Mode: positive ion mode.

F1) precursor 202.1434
55.0547;25
57.0703;171 = C4H9+
69.0701;592 = C5H9+
71.0494;21
71.0858;252 = C5H11+
72.0810;75 = C4H10N+
86.0964;696 = C5H12N+
87.0805;62 = C5H11O+
97.1011;57 = C7H13+
111.1167;432 = C8H15+ loss of C2H5NO3
112.1203;22
114.0547;23
139.1116;123 = C9H15O+ loss of CH5NO2
156.1382;1000 = C9H18NO+ loss of CH2O2
157.1223;186 = C9H17O2+ loss of CH3NO
157.1414;47
184.1331;44 = C10H18NO2+ loss of H2O
202.1437;29 = C10H20NO3+ precursor
Call: Ion C10H20NO3+, likely [M+H]+ of C10H19NO3; structure open. (p = 0.99). RT = 4.2 min

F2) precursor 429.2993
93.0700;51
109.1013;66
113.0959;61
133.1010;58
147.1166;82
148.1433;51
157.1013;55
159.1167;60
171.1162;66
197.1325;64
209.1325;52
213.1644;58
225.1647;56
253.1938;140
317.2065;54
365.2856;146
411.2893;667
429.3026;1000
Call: No confident match or formula. RT = 4.1 min

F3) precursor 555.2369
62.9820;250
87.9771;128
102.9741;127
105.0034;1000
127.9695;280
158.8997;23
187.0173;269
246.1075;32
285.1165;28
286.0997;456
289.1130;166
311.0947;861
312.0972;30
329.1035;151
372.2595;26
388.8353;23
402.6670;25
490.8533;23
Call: Not annotated. RT = 4.2 min

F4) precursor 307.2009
55.0546;28
83.0856;43 = C6H11+
122.0962;385 = C8H12N+
126.0912;81 = C7H12NO+
164.1069;109 = C10H14NO+
182.1174;1000 = C10H16NO2+
183.1208;56
247.1802;186 = C15H23N2O+ loss of C2H4O2
307.2010;94 = C17H27N2O3+ precursor
Call: Best ion formula, uncertain: C17H27N2O3+. (p = 0.51). RT = 4.1 min

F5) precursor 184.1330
55.0547;84 = C4H7+
57.0703;124 = C4H9+
69.0702;1000 = C5H9+
70.0738;21
71.0858;137 = C5H11+
72.0810;70 = C4H10N+
73.0652;36
84.9601;24
86.0965;521 = C5H12N+ loss of C5H6O2
87.0804;83 = C5H11O+ loss of C5H7NO
97.0283;59 = C5H5O2+ loss of C5H13N
97.1012;40
111.1168;161 = C8H15+ loss of C2H3NO2
113.0712;33
114.0547;69 = C5H8NO2+ loss of C5H10
139.1120;32
156.1383;96 = C9H18NO+ loss of CO
Call: The ion is C10H18NO2+. (p = 0.99). RT = 4.2 min

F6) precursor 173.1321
67.0546;19 = C5H7+
79.0542;8
81.0700;20 = C6H9+ loss of C7H8
91.0540;22 = C7H7+ loss of C6H10
93.0699;23 = C7H9+ loss of C6H8
105.0699;34 = C8H9+ loss of C5H8
117.0698;86 = C9H9+ loss of C4H8
119.0855;39 = C9H11+ loss of C4H6
129.0698;16 = C10H9+ loss of C3H8
131.0855;271 = C10H11+ loss of C3H6
132.0891;19
143.0858;27 = C11H11+ loss of C2H6
144.0931;21
145.1011;187 = C11H13+ loss of C2H4
146.1048;7
149.9403;6
158.1089;116 = C12H14+•
173.1325;1000 = C13H17+ precursor
Call: The ion is C13H17+. Possibly formed in the source. (p = 1.00). RT = 4.5 min

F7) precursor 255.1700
69.0336;21
86.0599;39
97.0283;81 = C5H5O2+
114.0547;43 = C5H8NO2+
129.0658;70 = C5H9N2O2+
157.0607;1000 = C6H9N2O3+ loss of C7H14
185.0919;230 = C8H13N2O3+ loss of C5H10
227.1387;210 = C11H19N2O3+ loss of C2H4
232.9277;23
255.1701;59 = C13H23N2O3+ precursor
Call: Ion C13H23N2O3+, likely [M+H]+ of C13H22N2O3; structure open. Likely class: Diazines. (p = 0.97). RT = 4.4 min.
Chance of each structure for C13H22N2O3 [M+H]+: 1,5-diethyl-5-pentan-2-yl-1,3-diazinane-2,4,6-trione, CCCC(C)C1(CC)C(=O)NC(=O)N(CC)C1=O (0.13) | 5,5-diethyl-1-pentan-3-yl-1,3-diazinane-2,4,6-trione, CCC(CC)N1C(=O)NC(=O)C(CC)(CC)C1=O (0.04) | not listed (0.83)

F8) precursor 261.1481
99.0440;382 = C5H7O2+
101.0596;222 = C5H9O2+
119.0853;227 = C9H11+
133.1010;245 = C10H13+
135.0802;135 = C9H11O+
147.0806;380 = C10H11O+
159.0803;243 = C11H11O+
161.0960;123 = C11H13O+
173.1323;109 = C13H17+ loss of C3H4O3
183.1169;107 = C14H15+ loss of C2H6O3
197.1319;165 = C15H17+ loss of CH2O2 + H2O
199.1118;365 = C14H15O+ loss of C2H6O2
201.1275;248 = C14H17O+ loss of C2H4O2
215.1431;543 = C15H19O+ loss of CH2O2
225.1276;172 = C16H17O+ loss of 2 H2O
243.1378;1000 = C16H19O2+ loss of H2O
244.1414;110
261.1482;729 = C16H21O3+ precursor
Call: Ion C16H21O3+, likely [M+H]+ of C16H20O3; structure open. (p = 0.81). RT = 4.3 min.
Chance of each structure: CC(O)C=CC1C=CC(=O)C1=CCCCCCC(=O)O as [M+H-H2O]+ (0.07) | CC=CCC1C=CC(=O)C1=CCC1CCCC(=O)O1 as [M+H]+ (0.05) | not listed (0.88)

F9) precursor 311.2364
68.9437;50
81.0700;59 = C6H9+
105.0333;50 = C7H5O+
105.0694;56 = C8H9+
107.0852;66 = C8H11+
159.1171;64 = C12H15+
185.1330;76 = C14H17+
201.1638;188 = C15H21+
217.1584;216 = C15H21O+ loss of C7H10
241.1956;99 = C18H25+ loss of C4H6O
253.1942;341 = C19H25+ loss of C3H6O
265.1585;65
293.2252;331 = C22H29+ loss of H2O
311.2359;1000 = C22H31O+ precursor
Call: The ion is C22H31O+. (p = 0.99). RT = 4.5 min

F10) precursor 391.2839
81.0700;213 = C6H9+
93.0698;126 = C7H9+
95.0855;188 = C7H11+
105.0697;131 = C8H9+
107.0856;150 = C8H11+
121.1011;138 = C9H13+
133.1007;173 = C10H13+
135.1165;190 = C10H15+
145.1007;163 = C11H13+
147.1165;244 = C11H15+
159.1169;502 = C12H15+
161.1324;259 = C12H17+
173.1327;212 = C13H17+
319.2415;129 = C24H31+ loss of H8O4
337.2519;312 = C24H33O+ loss of 3 H2O
355.2625;1000 = C24H35O2+ loss of 2 H2O
356.2665;167
373.2733;216 = C24H37O3+ loss of H2O
Call: Ion C24H39O4+, likely [M+H]+ of C24H38O4; structure open. Likely class: Steroids and steroid derivatives. (p = 0.80). RT = 4.5 min.
Chance of each structure: CC(CCC(=O)O)C1CCC2C3CC(=O)C4CC(O)CCC4(C)C3CCC12C as [M+H]+ (0.16) | 3beta,7beta-Dihydroxychol-5-en-24-oic Acid, CC(CCC(=O)O)C1CCC2C3C(O)C=C4CC(O)CCC4(C)C3CCC12C as [M+H]+ (0.06) | Muricholic acid, CC(CCC(=O)O)C1CCC2C3C(O)C(O)C4CC(O)CCC4(C)C3CCC12C as [M+H-H2O]+ (0.04) | 12alpha-hydroxy-3-oxo-5beta-cholan-24-oate, CC(CCC(=O)O)C1CCC2C3CCC4CC(=O)CCC4(C)C3CC(O)C12C as [M+H]+ (0.04) | not listed (0.70)

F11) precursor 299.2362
81.0699;75 = C6H9+
95.0855;96 = C7H11+
106.1374;67
107.0855;93 = C8H11+
109.1012;115 = C8H13+
121.1012;78 = C9H13+
130.9037;69
133.1002;73 = C10H13+
147.1174;111 = C11H15+
159.1160;127 = C12H15+
161.1330;87 = C12H17+
185.1311;67
187.1478;94 = C14H19+
199.1482;74 = C15H19+
201.1633;100 = C15H21+ loss of C6H10O
225.1632;82 = C17H21+ loss of C4H10O
281.2253;490 = C21H29+ loss of H2O
299.2361;1000 = C21H31O+ precursor
Call: The ion is C21H31O+. Likely class: Steroids and steroid derivatives. (p = 0.99). RT = 4.0 min.
Chance of each structure: 5beta-pregnan-3,20-dione, CC(=O)C1CCC2C3CCC4CC(=O)CCC4(C)C3CCC12C as [M+H-H2O]+ (0.23) | CC=C1CCC2C3C(O)C(O)C4CC(O)CCC4(C)C3CCC12C as [M+H-2H2O]+ (0.04) | C=C=C1CCC2C3CC=C4CC(O)CCC4(C)C3CC(C)C12 as [M+H]+ (0.03) | not listed (0.70)

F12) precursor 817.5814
50.9158;31
105.0694;43 = C8H9+
147.1165;57 = C11H15+
159.1166;185 = C12H15+
161.1325;78 = C12H17+
173.1321;67 = C13H17+
174.9727;38
199.1471;42 = C15H19+
213.1629;54 = C16H21+
242.2234;44
337.2527;103 = C24H33O+
355.2626;1000 = C24H35O2+
373.2739;475 = C24H37O3+
423.1942;44 = C29H27O3+
487.7263;52
520.6353;42
Call: The ion is C48H81O10+. (p = 1.00). RT = 4.5 min.
Chance of each structure for C24H40O5 [2M+H]+: Muricholic acid, CC(CCC(=O)O)C1CCC2C3C(O)C(O)C4CC(O)CCC4(C)C3CCC12C (0.30) | 3a,4b,7a-trihydroxy-5b-cholanoic acid, CC(CCC(=O)O)C1CCC2C3C(O)CC4C(O)C(O)CCC4(C)C3CCC12C (0.03) | not listed (0.67)

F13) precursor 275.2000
67.0544;100 = C5H7+
79.0544;90 = C6H7+
81.0700;118 = C6H9+
91.0542;208 = C7H7+
93.0697;125 = C7H9+
95.0853;115 = C7H11+
105.0698;144 = C8H9+
119.0855;186 = C9H11+
121.1014;120 = C9H13+
131.0853;109 = C10H11+
133.1012;292 = C10H13+
135.0802;104 = C9H11O+
145.1011;131 = C11H13+
147.1168;165 = C11H15+
149.0959;135 = C10H13O+
159.1172;121 = C12H15+
257.1895;116 = C18H25O+ loss of H2O
275.2000;1000 = C18H27O2+ precursor
Call: The ion is C18H27O2+. Likely class: Fatty Acyls. (p = 1.00). RT = 4.3 min

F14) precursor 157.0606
61.0400;20
68.9974;42 = C3HO2+ loss of C3H8N2O
69.0338;117 = C4H5O+ loss of C2H4N2O2
69.0702;70 = C5H9+ loss of CN2O3
71.0494;28
86.0601;189 = C4H8NO+ loss of C2HNO2
97.0284;1000 = C5H5O2+ loss of CH4N2O
98.0316;34
114.0549;272 = C5H8NO2+ loss of HNCO
115.9641;31
129.0656;211 = C5H9N2O2+ loss of CO
132.0653;61
157.0607;849 = C6H9N2O3+ precursor
Call: The ion is C6H9N2O3+. Possibly formed in the source. (p = 1.00). RT = 4.3 min

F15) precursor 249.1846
67.0545;161 = C5H7+
79.0542;176 = C6H7+
81.0699;107 = C6H9+
91.0540;113 = C7H7+
93.0698;404 = C7H9+
95.0855;193 = C7H11+
107.0852;197 = C8H11+
121.1011;903 = C9H13+
123.0438;449 = C7H7O2+
133.1010;155 = C10H13+
135.1168;344 = C10H15+
137.0959;137 = C9H13O+
147.1167;119 = C11H15+
149.0595;182 = C9H9O2+
149.0961;120 = C10H13O+
163.0751;129 = C10H11O2+ loss of C6H14
231.1738;147 = C16H23O+ loss of H2O
249.1846;1000 = C16H25O2+ precursor
Call: The ion is C16H25O2+. (p = 1.00). RT = 4.4 min

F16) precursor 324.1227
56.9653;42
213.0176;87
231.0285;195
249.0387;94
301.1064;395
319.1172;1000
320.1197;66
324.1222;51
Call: No annotation. RT = 4.0 min

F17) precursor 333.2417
81.0698;105 = C6H9+
93.0698;137 = C7H9+
95.0854;98 = C7H11+
107.0851;68 = C8H11+
119.0851;38 = C9H11+
121.1012;64 = C9H13+
135.1166;89 = C10H15+
145.1009;75 = C11H13+
147.1162;35 = C11H15+
149.1322;169 = C11H17+
159.1170;83 = C12H15+
175.1476;68 = C13H19+
187.1476;65 = C14H19+
255.2117;59
279.2098;158 = C21H27+ loss of 3 H2O
297.2209;117 = C21H29O+ loss of 2 H2O
315.2312;91 = C21H31O2+ loss of H2O
333.2420;1000 = C21H33O3+ precursor
Call: The ion is C21H33O3+. Likely class: Steroids and steroid derivatives. (p = 1.00). RT = 4.3 min.
Chance of each structure for C21H32O3 [M+H]+: 5beta-dihydrodeoxycorticosterone, CC12CCC(=O)CC1CCC1C2CCC2(C)C(C(=O)CO)CCC12 (0.24) | Alfaxalone, CC(=O)C1CCC2C3CCC4CC(O)CCC4(C)C3C(=O)CC12C (0.11) | CC1CCC2C(C1)C(=O)CC1C2CCC2(C)C(C(=O)CO)CCC12 (0.04) | CC12CC3OC3CC1CCC1C2CCC2(C)C(C(=O)CO)CCC12 (0.03) | not listed (0.58)

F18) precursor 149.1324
55.0547;23
67.0545;83 = C5H7+ loss of C6H10
69.0701;107 = C5H9+ loss of C6H8
79.0544;134 = C6H7+ loss of C5H10
81.0699;298 = C6H9+ loss of C5H8
91.0541;45 = C7H7+ loss of C4H10
93.0698;671 = C7H9+ loss of C4H8
94.0730;26
94.9630;18
95.0854;28 = C7H11+ loss of C4H6
107.0853;480 = C8H11+ loss of C3H6
120.0896;18
121.0285;27
121.0650;150
121.1011;293 = C9H13+ loss of C2H4
149.1324;1000 = C11H17+ precursor
Call: The ion is C11H17+. (p = 1.00). RT = 4.4 min

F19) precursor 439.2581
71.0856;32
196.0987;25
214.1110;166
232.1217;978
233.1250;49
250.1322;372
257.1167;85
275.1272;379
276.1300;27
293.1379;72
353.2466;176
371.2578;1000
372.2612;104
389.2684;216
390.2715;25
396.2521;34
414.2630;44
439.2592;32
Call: Unknown. RT = 4.2 min

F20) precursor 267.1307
83.0217;166
157.0607;21
163.1091;78 = C9H16NaO+
223.1417;151 = C10H20N2NaO2+ loss of CO2
250.1047;1000 = C11H17NNaO4+ loss of NH3
251.1082;61
267.1312;776 = C11H20N2NaO4+ precursor
Call: Ion C11H20N2NaO4+, likely [M+Na]+ of C11H20N2O4; structure open. (p = 0.98). RT = 4.2 min.
Chance of each structure for C11H20N2O4 [M+Na]+: 2-(carbamoylcarbamoyl)-2-ethyl-3-methylhexanoic acid, CCCC(C)C(CC)(C(=O)O)C(=O)NC(N)=O (0.25) | not listed (0.75)

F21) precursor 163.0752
80.9455;21
105.0334;1000 = C7H5O+ loss of C3H6O
106.0371;51
113.9635;42
116.9662;26
139.9827;56
163.0753;251 = C10H11O2+ precursor
Call: The ion is C10H11O2+. (p = 1.00). RT = 4.3 min.
Chance of each structure for C10H10O2 [M+H]+: Allyl benzoate, C=CCOC(=O)c1ccccc1 (0.48) | Benzoylacetone, CC(=O)CC(=O)c1ccccc1 (0.17) | not listed (0.35)

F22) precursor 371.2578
81.0701;62 = C6H9+
95.0855;114 = C7H11+
101.0597;67 = C5H9O2+
105.0698;64 = C8H9+
107.0856;210 = C8H11+
119.0857;65 = C9H11+
121.1011;63 = C9H13+
135.1162;61 = C10H15+
145.1008;151 = C11H13+
147.1170;70 = C11H15+
157.1015;121 = C12H13+
159.1166;199 = C12H15+
185.1329;59 = C14H17+
197.1324;54 = C15H17+
211.1481;116 = C16H19+
335.2367;119 = C24H31O+ loss of 2 H2O
353.2472;691 = C24H33O2+ loss of H2O
371.2581;1000 = C24H35O3+ precursor
Call: The ion is C24H35O3+. Likely class: Steroids and steroid derivatives. (p = 1.00). RT = 4.2 min

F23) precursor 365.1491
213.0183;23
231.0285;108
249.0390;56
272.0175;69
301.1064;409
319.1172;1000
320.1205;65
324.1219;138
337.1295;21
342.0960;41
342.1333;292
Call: Unknown. RT = 4.0 min

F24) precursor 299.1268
105.0698;47 = C8H9+
107.0491;729 = C7H7O+ from *Cc1cccc(O)c1
108.0524;23
121.0647;54 = C8H9O+
133.0647;1000 = C9H9O+
134.0680;50
145.0646;66 = C10H9O+
149.0596;89 = C9H9O2+
159.0805;46 = C11H11O+
161.0597;31 = C10H9O2+
187.0751;21 = C12H11O2+
235.1115;66 = C17H15O+ loss of CH2O2 + H2O
245.0958;81 = C18H13O+ loss of 3 H2O
248.0825;25
263.1064;175 = C18H15O2+ loss of 2 H2O
264.1093;22
281.1167;136 = C18H17O3+ loss of H2O
299.1266;71 = C18H19O4+ precursor
Call: [M+H]+ of Enterolactone (C18H18O4); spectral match. O=C1OCC(Cc2cccc(O)c2)C1Cc1cccc(O)c1. Class: Lignans, neolignans and related compounds > Furanoid lignans. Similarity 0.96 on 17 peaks. RT = 4.2 min

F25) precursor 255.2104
81.0699;68 = C6H9+
95.0855;32 = C7H11+
105.0696;41 = C8H9+
107.0855;62 = C8H11+
119.0853;26 = C9H11+
131.0856;29 = C10H11+
145.1010;76 = C11H13+
147.1164;90 = C11H15+
159.1169;185 = C12H15+ loss of C7H12
161.1322;64 = C12H17+ loss of C7H10
173.1323;96 = C13H17+ loss of C6H10
199.1482;67 = C15H19+ loss of C4H8
200.1138;33
213.1640;27 = C16H21+ loss of C3H6
215.1177;24
224.1246;74
233.1301;72
255.2105;1000 = C19H27+ precursor
Call: The ion is C19H27+. Likely class: Steroids and steroid derivatives. (p = 1.00). RT = 4.5 min

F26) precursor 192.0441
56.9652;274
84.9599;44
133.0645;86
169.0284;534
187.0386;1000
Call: No confident match or formula. RT = 4.0 min

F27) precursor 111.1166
53.0026;26
55.0547;278 = C4H7+ loss of C4H8
68.0076;31
69.0701;1000 = C5H9+ loss of C3H6
70.0290;26
70.9420;206
70.9581;27
77.0129;72
87.0038;20
88.9523;81
Call: The ion is C8H15+. (p = 1.00). RT = 4.3 min

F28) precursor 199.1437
55.0546;72 = C4H7+
69.0701;808 = C5H9+
70.0734;21
86.0964;31
87.0189;41 = C2H3N2O2+
111.1167;118 = C8H15+ loss of C2H4N2O2
138.1275;57 = C9H16N+ loss of CH3NO2
139.1115;1000 = C9H15O+ loss of CH4N2O
140.1149;50
156.1382;95 = C9H18NO+ loss of HNCO
Call: The ion is C10H19N2O2+. (p = 1.00). RT = 4.2 min

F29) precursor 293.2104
55.0547;143 = C4H7+
67.0545;362 = C5H7+
69.0701;171 = C5H9+
71.0493;123 = C4H7O+
79.0544;218 = C6H7+
81.0700;545 = C6H9+
91.0541;137 = C7H7+
93.0698;295 = C7H9+
95.0854;451 = C7H11+
107.0855;235 = C8H11+
109.1011;377 = C8H13+
121.1009;337 = C9H13+
133.1010;191 = C10H13+
135.1168;152 = C10H15+
147.1166;151 = C11H15+
153.0908;147 = C9H13O2+
275.2005;238 = C18H27O2+ loss of H2O
293.2103;1000 = C18H29O3+ precursor
Call: The ion is C18H29O3+. (p = 1.00). RT = 4.3 min

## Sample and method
Species: Rattus
Instrument: Q Exactive
Preparation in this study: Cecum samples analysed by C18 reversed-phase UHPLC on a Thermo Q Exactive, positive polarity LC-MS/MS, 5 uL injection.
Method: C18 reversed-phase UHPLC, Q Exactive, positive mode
Material: cecum
Dataset: SEED - Rat Cecum
